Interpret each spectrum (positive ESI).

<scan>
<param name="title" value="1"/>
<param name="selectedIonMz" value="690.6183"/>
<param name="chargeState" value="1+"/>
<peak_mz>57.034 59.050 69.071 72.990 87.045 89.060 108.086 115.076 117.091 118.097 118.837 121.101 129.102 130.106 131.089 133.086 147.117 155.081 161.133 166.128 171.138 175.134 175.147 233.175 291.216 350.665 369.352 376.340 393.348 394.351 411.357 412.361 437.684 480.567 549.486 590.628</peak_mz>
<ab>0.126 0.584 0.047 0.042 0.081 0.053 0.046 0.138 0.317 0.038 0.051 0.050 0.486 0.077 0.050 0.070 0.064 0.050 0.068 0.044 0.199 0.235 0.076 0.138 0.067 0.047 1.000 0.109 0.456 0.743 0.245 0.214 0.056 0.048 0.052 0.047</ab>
<ion>"C3H5O+" "C3H7O+" "C5H9+" "" "C4H7O2+" "" "" "C6H11O2+" "C6H13O2+" "" "" "C9H13+" "" "" "" "" "C11H15+" "" "C12H17+" "" "C10H19O2+" "" "C13H19+" "" "" "" "C27H45+" "" "C29H45+" "C28H44N+" "" "C28H46NO+" "" "" "" ""</ion>
</scan>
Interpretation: Composition C47H80NO2+; not identified further. Class: Steroids and steroid derivatives. RT 21.9 min. Collision energy 20.

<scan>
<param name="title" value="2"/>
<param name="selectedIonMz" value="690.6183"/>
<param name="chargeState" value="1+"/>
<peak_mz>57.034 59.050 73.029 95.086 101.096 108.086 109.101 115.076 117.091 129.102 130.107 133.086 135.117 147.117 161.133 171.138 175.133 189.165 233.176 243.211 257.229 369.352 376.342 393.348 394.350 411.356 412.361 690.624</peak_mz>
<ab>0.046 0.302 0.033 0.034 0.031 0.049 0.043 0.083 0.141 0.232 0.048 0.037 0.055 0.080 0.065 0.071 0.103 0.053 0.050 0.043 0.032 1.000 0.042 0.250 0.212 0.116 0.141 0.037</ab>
<ion>"C3H5O+" "C3H7O+" "" "" "" "" "C8H13+" "C6H11O2+" "C6H13O2+" "" "" "" "C10H15+" "C11H15+" "C12H17+" "C10H19O2+" "" "C14H21+" "" "C18H27+" "" "C27H45+" "" "C29H45+" "C28H44N+" "" "C28H46NO+" "C47H80NO2+ precursor"</ion>
</scan>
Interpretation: Composition C47H80NO2+; not identified further. Class: Steroids and steroid derivatives. RT 21.7 min. Collision energy 20.

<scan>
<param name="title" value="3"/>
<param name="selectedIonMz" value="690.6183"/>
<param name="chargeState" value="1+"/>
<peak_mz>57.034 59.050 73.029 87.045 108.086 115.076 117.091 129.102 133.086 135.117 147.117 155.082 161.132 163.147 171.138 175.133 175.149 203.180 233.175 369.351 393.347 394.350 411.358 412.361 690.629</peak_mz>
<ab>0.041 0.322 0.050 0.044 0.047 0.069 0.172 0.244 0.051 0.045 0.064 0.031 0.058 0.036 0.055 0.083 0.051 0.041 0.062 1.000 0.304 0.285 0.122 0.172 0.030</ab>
<ion>"C3H5O+" "C3H7O+" "C3H5O2+" "C4H7O2+" "" "C6H11O2+" "C6H13O2+" "" "" "C10H15+" "C11H15+" "" "C12H17+" "" "C10H19O2+" "" "C13H19+" "C15H23+" "" "C27H45+" "" "C28H44N+" "C29H47O+" "C28H46NO+" ""</ion>
</scan>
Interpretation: Composition C47H80NO2+; not identified further. Class: Steroids and steroid derivatives. RT 21.6 min. Collision energy 20.

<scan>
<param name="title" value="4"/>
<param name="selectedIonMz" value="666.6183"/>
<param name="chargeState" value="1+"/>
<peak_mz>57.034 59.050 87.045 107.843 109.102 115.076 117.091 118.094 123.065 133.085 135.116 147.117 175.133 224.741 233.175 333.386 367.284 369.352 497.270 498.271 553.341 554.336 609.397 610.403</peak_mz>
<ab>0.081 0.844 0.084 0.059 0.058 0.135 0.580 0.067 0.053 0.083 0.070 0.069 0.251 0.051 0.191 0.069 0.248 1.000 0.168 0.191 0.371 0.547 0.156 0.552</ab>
<ion>"C3H5O+" "C3H7O+" "C4H7O2+" "" "C8H13+" "C6H11O2+" "C6H13O2+" "" "" "" "C10H15+" "C11H15+" "" "" "" "" "" "C27H45+" "" "" "" "" "" ""</ion>
</scan>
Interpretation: Composition C45H80NO2+; not identified further. Class: Steroids and steroid derivatives. RT 22.9 min. Collision energy 20.

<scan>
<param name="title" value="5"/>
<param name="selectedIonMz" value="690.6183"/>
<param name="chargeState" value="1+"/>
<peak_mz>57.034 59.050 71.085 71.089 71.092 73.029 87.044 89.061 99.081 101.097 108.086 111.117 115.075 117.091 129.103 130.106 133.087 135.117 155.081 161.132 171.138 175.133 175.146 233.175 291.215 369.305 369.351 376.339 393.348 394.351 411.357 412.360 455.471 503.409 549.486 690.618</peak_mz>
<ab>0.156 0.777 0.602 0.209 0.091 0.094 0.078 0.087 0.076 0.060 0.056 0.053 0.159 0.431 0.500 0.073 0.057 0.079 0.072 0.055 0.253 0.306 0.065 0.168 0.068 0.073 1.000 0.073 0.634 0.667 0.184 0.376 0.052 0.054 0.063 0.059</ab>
<ion>"C3H5O+" "C3H7O+" "C5H11+" "" "" "C3H5O2+" "C4H7O2+" "" "C6H11O+" "C6H13O+" "" "C8H15+" "C6H11O2+" "C6H13O2+" "" "" "" "C10H15+" "" "C12H17+" "C10H19O2+" "" "" "" "" "" "C27H45+" "" "" "C28H44N+" "" "C28H46NO+" "" "" "" "C47H80NO2+ precursor"</ion>
</scan>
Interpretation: Composition C47H80NO2+; not identified further. Class: Steroids and steroid derivatives. RT 21.9 min. Collision energy 20.

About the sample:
Species: Homo sapiens
Instrument: Thermo Q Exactive Plus Orbitrap
Material: adipose tissue
Clinical group: obese
Sample metadata: depot location: Visceral
Project: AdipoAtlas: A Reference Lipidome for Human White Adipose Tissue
